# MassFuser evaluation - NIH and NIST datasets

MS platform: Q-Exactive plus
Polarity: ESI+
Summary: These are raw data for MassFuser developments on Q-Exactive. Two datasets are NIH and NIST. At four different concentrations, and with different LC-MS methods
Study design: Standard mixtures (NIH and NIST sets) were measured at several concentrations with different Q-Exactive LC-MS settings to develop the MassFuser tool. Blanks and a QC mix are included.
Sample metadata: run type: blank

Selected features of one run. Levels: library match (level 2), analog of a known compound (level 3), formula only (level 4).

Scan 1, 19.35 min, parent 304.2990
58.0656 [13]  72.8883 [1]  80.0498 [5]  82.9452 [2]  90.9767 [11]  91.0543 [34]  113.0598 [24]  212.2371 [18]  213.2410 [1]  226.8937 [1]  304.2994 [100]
[M]+ of C21H38N: Benzododecinium, CCCCCCCCCCCC[N+](C)(C)Cc1ccccc1, or an isomer much like it. Likely class: Benzene and substituted derivatives. Estimated probability 0.99.
Annotated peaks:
58.0656 C3H8N+
80.0498 C5H6N+
91.0543 C7H7+
212.2371 C14H30N+
304.2994 C21H38N+ (precursor)
Ranked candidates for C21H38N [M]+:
0.99 Benzododecinium, CCCCCCCCCCCC[N+](C)(C)Cc1ccccc1
0.01 none of these

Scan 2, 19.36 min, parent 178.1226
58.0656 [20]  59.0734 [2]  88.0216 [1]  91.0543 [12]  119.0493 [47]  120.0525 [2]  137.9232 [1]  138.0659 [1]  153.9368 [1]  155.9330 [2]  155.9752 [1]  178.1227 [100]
The ion is C11H16NO+. Estimated probability 1.00.
Annotated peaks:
58.0656 C3H8N+
91.0543 C7H7+
119.0493 C8H7O+
178.1227 C11H16NO+ (precursor)
Ranked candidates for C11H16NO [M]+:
0.34 (3-formylphenyl)methyl-trimethylazanium, C[N+](C)(C)Cc1cccc(C=O)c1
0.27 (2-formylphenyl)methyl-trimethylazanium, C[N+](C)(C)Cc1ccccc1C=O
0.16 trimethyl(phenacyl)azanium, C[N+](C)(C)CC(=O)c1ccccc1
0.04 (4-formylphenyl)methyl-trimethylazanium, C[N+](C)(C)Cc1ccc(C=O)cc1
0.19 none of these

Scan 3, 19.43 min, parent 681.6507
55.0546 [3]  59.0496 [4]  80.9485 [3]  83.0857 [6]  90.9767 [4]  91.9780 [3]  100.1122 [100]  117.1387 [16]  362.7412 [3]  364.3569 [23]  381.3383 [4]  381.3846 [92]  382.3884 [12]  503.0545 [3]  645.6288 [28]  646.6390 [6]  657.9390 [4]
C42H85N2O4+; most likely C42H84N2O4 as [M+H]+. No structure assigned. Likely class: Fatty Acyls. Estimated probability 0.97.
Annotated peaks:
59.0496 C3H7O+
83.0857 C6H11+
100.1122 C6H14N+
117.1387 C6H17N2+
364.3569 C24H46NO+
381.3383 C24H45O3+
381.3846 C24H49N2O+
645.6288 C42H81N2O2+
Ranked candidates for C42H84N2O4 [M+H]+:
0.57 CCCCCCC(O)CCCCCCCCCCC(=O)NCCCCCCNC(=O)CCCCCCCCCCC(O)CCCCCC
0.43 none of these

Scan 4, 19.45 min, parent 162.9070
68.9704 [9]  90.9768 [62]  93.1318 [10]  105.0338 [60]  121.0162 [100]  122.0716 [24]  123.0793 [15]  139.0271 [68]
No confident match or formula.

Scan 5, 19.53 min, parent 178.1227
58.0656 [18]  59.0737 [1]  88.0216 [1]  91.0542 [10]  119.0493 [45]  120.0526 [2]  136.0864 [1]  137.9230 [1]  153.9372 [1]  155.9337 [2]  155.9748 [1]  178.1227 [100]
The ion is C11H16NO+. Likely class: Benzene and substituted derivatives. Estimated probability 1.00.
Annotated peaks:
58.0656 C3H8N+
91.0542 C7H7+
119.0493 C8H7O+
178.1227 C11H16NO+ (precursor)
Ranked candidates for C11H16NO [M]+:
0.34 (3-formylphenyl)methyl-trimethylazanium, C[N+](C)(C)Cc1cccc(C=O)c1
0.27 (2-formylphenyl)methyl-trimethylazanium, C[N+](C)(C)Cc1ccccc1C=O
0.16 trimethyl(phenacyl)azanium, C[N+](C)(C)CC(=O)c1ccccc1
0.04 (4-formylphenyl)methyl-trimethylazanium, C[N+](C)(C)Cc1ccc(C=O)cc1
0.19 none of these

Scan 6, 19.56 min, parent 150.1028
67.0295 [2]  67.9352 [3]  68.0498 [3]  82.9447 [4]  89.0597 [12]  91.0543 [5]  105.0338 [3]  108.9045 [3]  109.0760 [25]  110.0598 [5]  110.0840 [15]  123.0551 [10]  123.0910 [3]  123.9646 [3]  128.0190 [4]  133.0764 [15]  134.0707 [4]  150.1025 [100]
The ion is C8H12N3+. Estimated probability 0.99.
Annotated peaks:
67.0295 C3H3N2+
68.0498 C4H6N+
91.0543 C7H7+
109.0760 C6H9N2+
123.0910 C7H11N2+
133.0764 C8H9N2+
134.0707 C7H8N3+
150.1025 C8H12N3+ (precursor)

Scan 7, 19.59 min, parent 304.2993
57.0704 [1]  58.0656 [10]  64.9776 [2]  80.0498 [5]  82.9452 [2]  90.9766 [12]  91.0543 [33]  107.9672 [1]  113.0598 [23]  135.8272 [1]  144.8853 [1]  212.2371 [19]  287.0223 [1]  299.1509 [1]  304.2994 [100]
[M]+ of C21H38N: Benzododecinium, CCCCCCCCCCCC[N+](C)(C)Cc1ccccc1, or an isomer much like it. Likely class: Benzene and substituted derivatives. Estimated probability 0.98.
Annotated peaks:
58.0656 C3H8N+
80.0498 C5H6N+
91.0543 C7H7+
212.2371 C14H30N+
304.2994 C21H38N+ (precursor)
Ranked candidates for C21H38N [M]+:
0.98 Benzododecinium, CCCCCCCCCCCC[N+](C)(C)Cc1ccccc1
0.02 none of these

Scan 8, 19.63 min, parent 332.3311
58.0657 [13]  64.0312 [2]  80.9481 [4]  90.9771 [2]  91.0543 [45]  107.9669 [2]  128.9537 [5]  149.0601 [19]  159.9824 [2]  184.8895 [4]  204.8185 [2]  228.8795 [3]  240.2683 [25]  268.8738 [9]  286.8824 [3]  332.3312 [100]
[M]+ of C23H42N: Benzyl-dimethyl-tetradecylammonium, CCCCCCCCCCCCCC[N+](C)(C)Cc1ccccc1, or an isomer much like it. Likely class: Benzene and substituted derivatives. Estimated probability 0.95.
Annotated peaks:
58.0657 C3H8N+
91.0543 C7H7+
240.2683 C16H34N+
332.3312 C23H42N+ (precursor)
Ranked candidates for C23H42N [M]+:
0.95 Benzyl-dimethyl-tetradecylammonium, CCCCCCCCCCCCCC[N+](C)(C)Cc1ccccc1
0.05 none of these

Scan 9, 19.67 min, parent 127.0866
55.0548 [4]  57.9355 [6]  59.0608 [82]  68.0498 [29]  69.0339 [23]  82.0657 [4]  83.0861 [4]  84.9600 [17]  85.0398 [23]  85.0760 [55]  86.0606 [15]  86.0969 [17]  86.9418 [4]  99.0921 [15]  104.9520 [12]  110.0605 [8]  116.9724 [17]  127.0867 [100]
C6H11N2O+; most likely C6H10N2O as [M+H]+. No structure assigned. Estimated probability 0.92.
Annotated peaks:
55.0548 C4H7+
59.0608 C2H7N2+
68.0498 C4H6N+
69.0339 C4H5O+
82.0657 C5H8N+
85.0398 C3H5N2O+
85.0760 C4H9N2+
86.0606 C4H8NO+
99.0921 C5H11N2+
110.0605 C6H8NO+
127.0867 C6H11N2O+ (precursor)
Ranked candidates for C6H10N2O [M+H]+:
0.45 2,4-dimethyl-4,5-dihydro-1H-pyrimidin-6-one, CC1=NC(C)CC(=O)N1
0.06 2-methyl-1,4,5,6-tetrahydro-1,3-diazepin-7-one, CC1=NCCCC(=O)N1
0.49 none of these

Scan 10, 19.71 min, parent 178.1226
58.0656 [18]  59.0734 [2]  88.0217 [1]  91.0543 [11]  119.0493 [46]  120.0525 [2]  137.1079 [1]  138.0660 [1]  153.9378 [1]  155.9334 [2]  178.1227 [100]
The ion is C11H16NO+. Likely class: Benzene and substituted derivatives. Estimated probability 1.00.
Annotated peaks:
58.0656 C3H8N+
91.0543 C7H7+
119.0493 C8H7O+
178.1227 C11H16NO+ (precursor)
Ranked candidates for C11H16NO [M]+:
0.34 (3-formylphenyl)methyl-trimethylazanium, C[N+](C)(C)Cc1cccc(C=O)c1
0.27 (2-formylphenyl)methyl-trimethylazanium, C[N+](C)(C)Cc1ccccc1C=O
0.16 trimethyl(phenacyl)azanium, C[N+](C)(C)CC(=O)c1ccccc1
0.04 (4-formylphenyl)methyl-trimethylazanium, C[N+](C)(C)Cc1ccc(C=O)cc1
0.19 none of these

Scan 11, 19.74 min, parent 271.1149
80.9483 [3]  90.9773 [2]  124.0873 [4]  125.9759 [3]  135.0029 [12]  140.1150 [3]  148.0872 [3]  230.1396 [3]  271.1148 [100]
No confident match or formula.

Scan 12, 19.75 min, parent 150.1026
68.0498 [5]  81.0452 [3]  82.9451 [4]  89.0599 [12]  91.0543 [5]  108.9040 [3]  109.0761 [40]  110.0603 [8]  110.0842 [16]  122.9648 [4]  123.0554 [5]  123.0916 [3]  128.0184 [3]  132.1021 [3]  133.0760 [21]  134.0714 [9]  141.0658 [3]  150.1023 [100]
The ion is C8H12N3+. Estimated probability 0.99.
Annotated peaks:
68.0498 C4H6N+
81.0452 C4H5N2+
91.0543 C7H7+
109.0761 C6H9N2+
123.0916 C7H11N2+
133.0760 C8H9N2+
134.0714 C7H8N3+
150.1023 C8H12N3+ (precursor)

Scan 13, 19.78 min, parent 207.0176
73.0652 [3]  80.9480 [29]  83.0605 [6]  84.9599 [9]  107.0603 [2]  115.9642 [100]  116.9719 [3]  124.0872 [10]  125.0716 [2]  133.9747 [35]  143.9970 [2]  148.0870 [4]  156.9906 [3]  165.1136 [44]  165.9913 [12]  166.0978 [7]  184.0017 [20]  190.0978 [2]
Not annotated.

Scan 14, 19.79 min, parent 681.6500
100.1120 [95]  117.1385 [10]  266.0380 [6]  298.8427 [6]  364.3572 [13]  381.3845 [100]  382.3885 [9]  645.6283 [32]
C42H85N2O4+; most likely C42H84N2O4 as [M+H]+. No structure assigned. Likely class: Fatty Acyls. Estimated probability 0.98.
Annotated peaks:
100.1120 C6H14N+
117.1385 C6H17N2+
364.3572 C24H46NO+
381.3845 C24H49N2O+
645.6283 C42H81N2O2+
Ranked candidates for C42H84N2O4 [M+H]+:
0.57 CCCCCCC(O)CCCCCCCCCCC(=O)NCCCCCCNC(=O)CCCCCCCCCCC(O)CCCCCC
0.43 none of these

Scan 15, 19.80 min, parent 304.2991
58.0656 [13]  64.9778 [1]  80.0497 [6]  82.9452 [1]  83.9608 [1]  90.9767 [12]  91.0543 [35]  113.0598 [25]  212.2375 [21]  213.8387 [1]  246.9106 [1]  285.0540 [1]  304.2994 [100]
[M]+ of C21H38N: Benzododecinium, CCCCCCCCCCCC[N+](C)(C)Cc1ccccc1, or an isomer much like it. Estimated probability 0.99.
Annotated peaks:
58.0656 C3H8N+
80.0497 C5H6N+
91.0543 C7H7+
212.2375 C14H30N+
304.2994 C21H38N+ (precursor)
Ranked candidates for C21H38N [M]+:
0.99 Benzododecinium, CCCCCCCCCCCC[N+](C)(C)Cc1ccccc1
0.01 none of these

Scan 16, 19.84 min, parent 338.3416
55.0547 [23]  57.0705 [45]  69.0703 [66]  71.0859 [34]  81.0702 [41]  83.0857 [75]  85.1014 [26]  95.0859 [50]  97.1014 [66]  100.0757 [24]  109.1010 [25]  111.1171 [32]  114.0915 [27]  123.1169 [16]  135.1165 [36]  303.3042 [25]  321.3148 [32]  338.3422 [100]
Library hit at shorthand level: FA 22:1 amide | C22H43NO | [M+H]+. Double-bond position and branching are not determined. Belongs to fatty acid amide.
Annotated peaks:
55.0547 C4H7+
57.0705 C4H9+
69.0703 C5H9+
71.0859 C5H11+
81.0702 C6H9+
83.0857 C6H11+
85.1014 C6H13+
95.0859 C7H11+
97.1014 C7H13+
100.0757 C5H10NO+
109.1010 C8H13+
111.1171 C8H15+
114.0915 C6H12NO+
123.1169 C9H15+
135.1165 C10H15+
303.3042 C22H39+
321.3148 C22H41O+
338.3422 C22H44NO+ (precursor)

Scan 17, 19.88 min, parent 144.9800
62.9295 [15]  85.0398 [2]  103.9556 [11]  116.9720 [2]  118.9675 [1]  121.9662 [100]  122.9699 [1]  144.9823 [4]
Unknown.

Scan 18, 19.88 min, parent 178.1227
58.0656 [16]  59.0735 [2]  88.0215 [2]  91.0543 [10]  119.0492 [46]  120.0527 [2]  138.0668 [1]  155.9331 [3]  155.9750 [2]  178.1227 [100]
The ion is C11H16NO+. Likely class: Benzene and substituted derivatives. Estimated probability 1.00.
Annotated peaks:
58.0656 C3H8N+
91.0543 C7H7+
119.0492 C8H7O+
178.1227 C11H16NO+ (precursor)
Ranked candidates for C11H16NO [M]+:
0.34 (3-formylphenyl)methyl-trimethylazanium, C[N+](C)(C)Cc1cccc(C=O)c1
0.27 (2-formylphenyl)methyl-trimethylazanium, C[N+](C)(C)Cc1ccccc1C=O
0.16 trimethyl(phenacyl)azanium, C[N+](C)(C)CC(=O)c1ccccc1
0.04 (4-formylphenyl)methyl-trimethylazanium, C[N+](C)(C)Cc1ccc(C=O)cc1
0.19 none of these

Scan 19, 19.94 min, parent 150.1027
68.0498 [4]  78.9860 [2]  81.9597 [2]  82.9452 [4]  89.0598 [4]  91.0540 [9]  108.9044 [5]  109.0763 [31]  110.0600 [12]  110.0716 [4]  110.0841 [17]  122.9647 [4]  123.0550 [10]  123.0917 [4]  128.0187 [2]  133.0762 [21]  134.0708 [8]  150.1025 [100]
The ion is C8H12N3+. Estimated probability 1.00.
Annotated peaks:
68.0498 C4H6N+
91.0540 C7H7+
109.0763 C6H9N2+
110.0716 C5H8N3+
123.0917 C7H11N2+
133.0762 C8H9N2+
134.0708 C7H8N3+
150.1025 C8H12N3+ (precursor)

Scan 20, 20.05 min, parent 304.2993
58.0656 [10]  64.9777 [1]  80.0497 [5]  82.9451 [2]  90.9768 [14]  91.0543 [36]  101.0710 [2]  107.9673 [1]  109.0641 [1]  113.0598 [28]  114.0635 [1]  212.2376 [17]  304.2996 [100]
[M]+ of C21H38N: Benzododecinium, CCCCCCCCCCCC[N+](C)(C)Cc1ccccc1, or an isomer much like it. Likely class: Benzene and substituted derivatives. Estimated probability 0.99.
Annotated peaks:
58.0656 C3H8N+
80.0497 C5H6N+
91.0543 C7H7+
212.2376 C14H30N+
304.2996 C21H38N+ (precursor)
Ranked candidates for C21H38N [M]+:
0.99 Benzododecinium, CCCCCCCCCCCC[N+](C)(C)Cc1ccccc1
0.01 none of these

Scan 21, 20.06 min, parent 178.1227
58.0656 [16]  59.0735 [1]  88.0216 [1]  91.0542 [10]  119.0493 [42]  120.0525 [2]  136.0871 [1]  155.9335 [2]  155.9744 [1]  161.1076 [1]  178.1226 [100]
The ion is C11H16NO+. Likely class: Benzene and substituted derivatives. Estimated probability 1.00.
Annotated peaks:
58.0656 C3H8N+
91.0542 C7H7+
119.0493 C8H7O+
178.1226 C11H16NO+ (precursor)
Ranked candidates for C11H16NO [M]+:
0.34 (3-formylphenyl)methyl-trimethylazanium, C[N+](C)(C)Cc1cccc(C=O)c1
0.27 (2-formylphenyl)methyl-trimethylazanium, C[N+](C)(C)Cc1ccccc1C=O
0.16 trimethyl(phenacyl)azanium, C[N+](C)(C)CC(=O)c1ccccc1
0.04 (4-formylphenyl)methyl-trimethylazanium, C[N+](C)(C)Cc1ccc(C=O)cc1
0.19 none of these

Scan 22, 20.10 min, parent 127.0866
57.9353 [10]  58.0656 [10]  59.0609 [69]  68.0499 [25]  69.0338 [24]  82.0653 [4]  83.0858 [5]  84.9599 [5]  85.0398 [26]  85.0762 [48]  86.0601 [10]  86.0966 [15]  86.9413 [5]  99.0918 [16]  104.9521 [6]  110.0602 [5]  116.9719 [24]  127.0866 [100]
C6H11N2O+; most likely C6H10N2O as [M+H]+. No structure assigned. Estimated probability 0.93.
Annotated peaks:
58.0656 C3H8N+
59.0609 C2H7N2+
68.0499 C4H6N+
69.0338 C4H5O+
82.0653 C5H8N+
85.0398 C3H5N2O+
85.0762 C4H9N2+
86.0601 C4H8NO+
99.0918 C5H11N2+
110.0602 C6H8NO+
127.0866 C6H11N2O+ (precursor)
Ranked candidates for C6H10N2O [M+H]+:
0.45 2,4-dimethyl-4,5-dihydro-1H-pyrimidin-6-one, CC1=NC(C)CC(=O)N1
0.06 2-methyl-1,4,5,6-tetrahydro-1,3-diazepin-7-one, CC1=NCCCC(=O)N1
0.49 none of these

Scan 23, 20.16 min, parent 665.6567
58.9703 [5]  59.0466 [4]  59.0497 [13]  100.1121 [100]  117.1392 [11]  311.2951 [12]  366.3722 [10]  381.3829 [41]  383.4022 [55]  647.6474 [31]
Formula C42H84N2O3 ([M+H]+), rings plus double bonds: 2. No structure assigned.
Annotated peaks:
59.0497 C3H7O+
100.1121 C6H14N+
117.1392 C6H17N2+
311.2951 C20H39O2+
366.3722 C24H48NO+
381.3829 C24H49N2O+
383.4022 C24H51N2O+
647.6474 C42H83N2O2+

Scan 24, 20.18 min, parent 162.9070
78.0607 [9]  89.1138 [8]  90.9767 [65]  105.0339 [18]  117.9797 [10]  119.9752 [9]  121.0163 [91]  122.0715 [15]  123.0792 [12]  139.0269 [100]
Unassigned.

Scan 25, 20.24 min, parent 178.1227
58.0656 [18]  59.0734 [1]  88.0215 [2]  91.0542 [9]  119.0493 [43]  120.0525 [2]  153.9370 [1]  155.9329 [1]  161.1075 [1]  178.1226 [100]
The ion is C11H16NO+. Likely class: Benzene and substituted derivatives. Estimated probability 1.00.
Annotated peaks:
58.0656 C3H8N+
91.0542 C7H7+
119.0493 C8H7O+
178.1226 C11H16NO+ (precursor)
Ranked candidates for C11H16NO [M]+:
0.34 (3-formylphenyl)methyl-trimethylazanium, C[N+](C)(C)Cc1cccc(C=O)c1
0.27 (2-formylphenyl)methyl-trimethylazanium, C[N+](C)(C)Cc1ccccc1C=O
0.16 trimethyl(phenacyl)azanium, C[N+](C)(C)CC(=O)c1ccccc1
0.04 (4-formylphenyl)methyl-trimethylazanium, C[N+](C)(C)Cc1ccc(C=O)cc1
0.19 none of these

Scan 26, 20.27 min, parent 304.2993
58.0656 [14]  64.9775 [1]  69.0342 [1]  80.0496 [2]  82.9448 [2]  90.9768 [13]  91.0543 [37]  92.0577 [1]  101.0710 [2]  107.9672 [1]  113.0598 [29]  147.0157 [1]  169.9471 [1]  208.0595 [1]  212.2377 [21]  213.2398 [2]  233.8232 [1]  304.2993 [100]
[M]+ of C21H38N: Benzododecinium, CCCCCCCCCCCC[N+](C)(C)Cc1ccccc1, or an isomer much like it. Likely class: Benzene and substituted derivatives. Estimated probability 0.98.
Annotated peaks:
58.0656 C3H8N+
80.0496 C5H6N+
91.0543 C7H7+
212.2377 C14H30N+
304.2993 C21H38N+ (precursor)
Ranked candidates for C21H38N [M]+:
0.98 Benzododecinium, CCCCCCCCCCCC[N+](C)(C)Cc1ccccc1
0.02 none of these

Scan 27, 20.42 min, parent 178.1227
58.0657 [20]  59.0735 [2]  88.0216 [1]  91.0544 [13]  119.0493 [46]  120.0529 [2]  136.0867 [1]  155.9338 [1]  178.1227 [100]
The ion is C11H16NO+. Likely class: Benzene and substituted derivatives. Estimated probability 1.00.
Annotated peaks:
58.0657 C3H8N+
91.0544 C7H7+
119.0493 C8H7O+
178.1227 C11H16NO+ (precursor)
Ranked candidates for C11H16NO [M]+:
0.34 (3-formylphenyl)methyl-trimethylazanium, C[N+](C)(C)Cc1cccc(C=O)c1
0.27 (2-formylphenyl)methyl-trimethylazanium, C[N+](C)(C)Cc1ccccc1C=O
0.16 trimethyl(phenacyl)azanium, C[N+](C)(C)CC(=O)c1ccccc1
0.04 (4-formylphenyl)methyl-trimethylazanium, C[N+](C)(C)Cc1ccc(C=O)cc1
0.19 none of these

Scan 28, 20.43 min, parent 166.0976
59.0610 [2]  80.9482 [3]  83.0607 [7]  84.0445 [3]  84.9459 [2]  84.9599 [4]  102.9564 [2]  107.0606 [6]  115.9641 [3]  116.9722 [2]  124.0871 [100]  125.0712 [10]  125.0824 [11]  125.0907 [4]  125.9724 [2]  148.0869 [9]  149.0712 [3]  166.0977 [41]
C8H12N3O+; most likely C8H11N3O as [M+H]+. No structure assigned. Estimated probability 0.88.
Annotated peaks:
83.0607 C4H7N2+
107.0606 C6H7N2+
124.0871 C6H10N3+
125.0712 C6H9N2O+
148.0869 C8H10N3+
166.0977 C8H12N3O+ (precursor)
Ranked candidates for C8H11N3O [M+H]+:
0.09 N-(2,5-dimethylpyrimidin-4-yl)acetamide, CC(=O)Nc1nc(C)ncc1C (in silico)
0.04 CC(=O)Nc1cnc(C)nc1C (in silico)
0.04 CC(=O)Nc1nc(C)cnc1C (in silico)
0.83 none of these

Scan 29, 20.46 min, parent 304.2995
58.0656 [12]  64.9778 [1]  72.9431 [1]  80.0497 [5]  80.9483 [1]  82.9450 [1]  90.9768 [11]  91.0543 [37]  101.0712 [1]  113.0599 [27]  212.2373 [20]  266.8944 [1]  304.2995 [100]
[M]+ of C21H38N: Benzododecinium, CCCCCCCCCCCC[N+](C)(C)Cc1ccccc1, or an isomer much like it. Estimated probability 0.99.
Annotated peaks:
58.0656 C3H8N+
80.0497 C5H6N+
91.0543 C7H7+
212.2373 C14H30N+
304.2995 C21H38N+ (precursor)
Ranked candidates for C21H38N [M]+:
0.99 Benzododecinium, CCCCCCCCCCCC[N+](C)(C)Cc1ccccc1
0.01 none of these
